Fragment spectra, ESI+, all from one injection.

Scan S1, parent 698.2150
212.055	37% C9H10NO5+
194.045	100% C9H8NO4+
166.050	68% C8H8NO3+
163.060	2%
145.050	16% C6H9O4+
127.039	12% C6H7O3+
110.060	2%
97.029	9% C5H5O2+
85.029	25% C4H5O2+
ID: The ion is C27H40NO20+. Likely class: Benzoxazines. (p = 1.00). Observed at 1.6 min.

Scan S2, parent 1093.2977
558.143	50%
393.101	24%
365.106	38%
347.095	100% C12H20NaO10+
305.084	2%
259.078	5%
203.052	3%
185.042	2%
ID: The ion is C42H58N2NaO30+. Likely class: Benzoxazines. (p = 0.93). Observed at 1.8 min.
Possible structures for C21H29NO15 [2M+Na]+ (probability): COc1ccc2c(c1)OC(OC1OC(COC3OC(CO)C(O)C(O)C3O)C(O)C(O)C1O)C(=O)N2O (in silico) 0.07 | COc1ccc2c(c1)OC(OC1OC(CO)C(OC3OC(CO)C(O)C(O)C3O)C(O)C1O)C(=O)N2O (in silico) 0.07 | other 0.86

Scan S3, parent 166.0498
166.050	100% C8H8NO3+ precursor
151.026	3% C7H5NO3+•
148.039	13% C8H6NO2+
142.967	2%
141.055	1%
138.055	3% C7H8NO2+
123.044	7% C7H7O2+
122.060	6% C7H8NO+
120.081	5%
120.044	16% C7H6NO+
110.060	6% C6H8NO+
95.049	8% C6H7O+
ID: The ion is C8H8NO3+. (p = 1.00) Possibly an in-source product of S1. Observed at 1.6 min.

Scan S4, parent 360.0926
198.040	12% C8H8NO5+
180.029	100% C8H6NO4+
152.034	51% C7H6NO3+
127.039	2%
124.039	3%
109.028	2%
108.044	2%
96.044	7% C5H6NO+
85.028	3%
81.034	3%
ID: The ion is C14H18NO10+. (p = 1.00). Observed at 0.8 min.

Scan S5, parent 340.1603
249.061	6%
231.050	27%
213.040	2%
189.039	3%
159.029	12% C6H7O5+
145.050	27% C6H9O4+
129.018	4%
127.039	81% C6H7O3+
109.028	29% C6H5O2+
105.018	100% C3H5O4+
99.044	11% C5H7O2+
97.028	34% C5H5O2+
87.008	35% C3H3O3+
85.029	82% C4H5O2+
81.034	10% C5H5O+
ID: Ion C13H26NO9+, likely [M+NH4]+ of C13H22O9; structure open. (p = 0.99). Observed at 1.9 min.
Possible structures for C13H22O9 [M+NH4]+ (probability): CCCCOC1OC(COC(=O)CC(=O)O)C(O)C(O)C1O (in silico) 0.11 | CC(C)COC1OC(COC(=O)CC(=O)O)C(O)C(O)C1O (in silico) 0.03 | other 0.86

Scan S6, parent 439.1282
439.128	7% C18H23N4O7S+ precursor
411.060	5%
393.049	4%
364.096	11% C16H18N3O5S+
310.085	20% C13H16N3O4S+
303.990	3%
301.063	3%
293.059	72% C13H13N2O4S+
279.990	3%
273.069	10% C14H13N2O2S+
273.028	9%
261.979	6%
255.017	13% C8H7N4O4S+
249.980	3%
239.023	3%
237.979	4%
235.053	7% C11H11N2O2S+
234.990	12% C7H7O7S+
231.017	5%
225.980	4%
219.969	3%
218.027	21% C11H8NO2S+
216.980	5% C7H5O6S+
207.059	8% C10H11N2OS+
203.023	3%
190.032	75% C10H8NOS+
164.017	100% C8H6NOS+
162.037	3%
158.974	7% C5H3O4S+
136.022	3%
130.050	51% C5H8NO3+
129.066	4%
127.123	3%
112.039	9% C5H6NO2+
84.081	5% C5H10N+
84.045	13% C4H6NO+
ID: Ion C18H23N4O7S+, likely [M+H]+ of C18H22N4O7S; structure open. Likely class: Carboxylic acids and derivatives. (p = 0.99). Observed at 1.7 min.

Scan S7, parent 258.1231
258.124	32% C14H16N3O2+ precursor
240.112	3%
216.073	2%
147.044	100% C9H7O2+
138.066	2%
138.055	2%
119.049	2%
113.060	3%
112.087	63% C5H10N3+
95.060	21% C5H7N2+
ID: Ion C14H16N3O2+, likely [M+H]+ of C14H15N3O2; structure open. Likely class: Cinnamic acids and derivatives. (p = 1.00). Observed at 1.5 min.

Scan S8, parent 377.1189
198.040	30% C8H8NO5+
180.029	100% C8H6NO4+
152.034	49% C7H6NO3+
124.039	2% C6H6NO2+
96.044	4%
85.028	3% C4H5O2+
ID: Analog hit: HMBOA + O-Hex | COc1ccc2c(c1)OC(OC1OC(CO)C(O)C(O)C1O)C(=O)N2 | [M+NH4]+ | delta +1.9793 | +O -CH2. That gives C14H17NO10 ([M+NH4]+). Observed at 0.7 min.

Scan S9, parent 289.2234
289.224	6% C13H29N4O3+ precursor
245.234	14% C12H29N4O+
220.935	6%
178.058	6%
177.055	6%
171.149	57% C9H19N2O+
166.050	11%
146.031	3%
144.066	3%
129.139	100% C7H17N2+
119.934	3%
113.091	5%
112.112	87% C7H14N+
112.087	14% C5H10N3+
100.076	90% C5H10NO+
90.977	9%
84.081	7% C5H10N+
ID: Ion C13H29N4O3+, likely [M+H]+ of C13H28N4O3; structure open. Likely class: Carboxylic acids and derivatives. (p = 0.92). Observed at 1.2 min.
Possible structures for C13H28N4O3 [M+H]+ (probability): NCCCNCCCCNCCCNC(=O)CC(=O)O (in silico) 0.19 | other 0.81

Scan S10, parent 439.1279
364.096	2%
310.085	2%
293.058	10% C13H13N2O4S+
207.058	11% C10H11N2OS+
190.032	11% C10H8NOS+
164.016	100% C8H6NOS+
130.050	2%
ID: Ion C18H23N4O7S+, likely [M+H]+ of C18H22N4O7S; structure open. (p = 0.99). Observed at 0.7 min.

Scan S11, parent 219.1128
219.113	100% C12H15N2O2+ precursor
201.103	7% C12H13N2O+
191.118	25% C11H15N2O+
181.941	3%
179.054	4%
162.092	7% C10H12NO+
159.029	18%
122.060	14% C7H8NO+
103.039	7%
87.044	9% C4H7O2+
82.065	6% C5H8N+
ID: The ion is C12H15N2O2+. (p = 0.96). Observed at 0.6 min.

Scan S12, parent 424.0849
424.085	10% C16H19NNaO11+ precursor
407.082	8%
259.042	36% C8H12NaO8+
231.047	25% C7H12NaO7+
227.128	4%
213.037	100% C7H10NaO6+
169.047	19% C6H10NaO4+
161.045	6% C6H9O5+
ID: Ion C16H19NNaO11+, likely [M+Na]+ of C16H19NO11; structure open. This ion alone may not settle the call. (p = 0.91). Observed at 2.5 min.

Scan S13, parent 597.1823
525.138	16% C27H25O11+
477.116	6% C26H21O9+
395.098	8% C18H19O10+
379.083	6%
377.086	31% C18H17O9+
359.078	16% C18H15O8+
341.068	6%
333.060	7% C16H13O8+
329.064	9% C17H13O7+
315.049	15% C16H11O7+
309.061	6% C14H13O8+
291.050	6% C14H11O7+
285.038	6% C15H9O6+
271.058	5%
261.039	17% C13H9O6+
249.038	5%
231.030	7%
219.029	6% C11H7O5+
193.049	27% C10H9O4+
151.039	100% C8H7O3+
121.028	6% C7H5O2+
101.926	4%
99.939	4%
ID: Ion C27H33O15+, likely [M+H]+ of C27H32O15; structure open. (p = 0.97). Observed at 2.4 min.

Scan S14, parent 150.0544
150.055	100% C8H8NO2+ precursor
141.055	7%
135.032	9% C7H5NO2+•
123.044	4% C7H7O2+
122.060	5% C7H8NO+
117.021	1%
107.037	1%
106.029	11% C6H4NO+
95.049	25% C6H7O+
80.013	2% C4H2NO+
78.034	1%
ID: The ion is C8H8NO2+. (p = 0.99). Observed at 2.1 min.

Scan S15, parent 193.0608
193.061	100% C9H9N2O3+ precursor
166.050	58% C8H8NO3+
165.066	5% C8H9N2O2+
161.034	4% C8H5N2O2+
152.034	6% C7H6NO3+
150.055	73% C8H8NO2+
149.071	7% C8H9N2O+
141.054	3%
138.055	29% C7H8NO2+
135.031	3%
133.039	4% C7H5N2O+
123.044	4% C7H7O2+
110.060	8% C6H8NO+
95.049	8% C6H7O+
ID: The ion is C9H9N2O3+. (p = 0.96). Observed at 0.8 min.

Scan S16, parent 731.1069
377.048	53% C15H14NaO10+
231.011	100% C6H8NaO8+
213.000	5% C6H6NaO7+
196.061	3%
178.050	7%
169.026	54% C9H6NaO2+
147.044	52% C9H7O2+
119.049	3%
ID: The ion is C30H28NaO20+. (p = 0.95). Observed at 1.9 min.

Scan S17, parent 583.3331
583.334	100% C28H47N4O9+ precursor
565.325	9% C28H45N4O8+
547.313	21% C28H43N4O7+
529.298	7% C25H43N3O9+•
475.403	6%
421.280	36% C22H37N4O4+
390.237	42%
376.223	12% C20H30N3O4+
345.181	10% C19H25N2O4+
252.142	7%
244.202	12% C12H26N3O2+
230.186	12% C11H24N3O2+
227.956	5%
201.161	17% C10H21N2O2+
199.143	12% C10H19N2O2+
147.044	56% C9H7O2+
141.139	5% C8H17N2+
130.086	58% C6H12NO2+
129.138	7% C7H17N2+
125.970	5%
124.832	6%
112.112	9% C7H14N+
98.096	33% C6H12N+
84.081	27% C5H10N+
81.907	5%
ID: Ion C28H47N4O9+, likely [M+H]+ of C28H46N4O9; structure open. Likely class: Cinnamic acids and derivatives. (p = 0.90). Observed at 1.0 min.

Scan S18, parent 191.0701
191.070	100% C11H11O3+ precursor
176.047	7% C10H8O3+•
167.977	11%
163.075	45% C10H11O2+
160.051	3%
149.953	2%
148.052	14% C9H8O2+•
147.044	2%
139.982	4%
133.065	2% C9H9O+
119.049	2% C8H7O+
116.966	7%
105.963	2%
98.077	2%
97.028	2%
84.111	2%
ID: The ion is C11H11O3+. Likely class: Cinnamic acids and derivatives. (p = 1.00). Observed at 2.4 min.

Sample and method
Organism or sample type: Zea mays
Mass spectrometer: Q-Exactive
Preparation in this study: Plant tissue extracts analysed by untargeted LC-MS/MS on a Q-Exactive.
This injection: treatment: uninoculated control; material: sprout; time: time point T3
Project: Corn Time Laps II
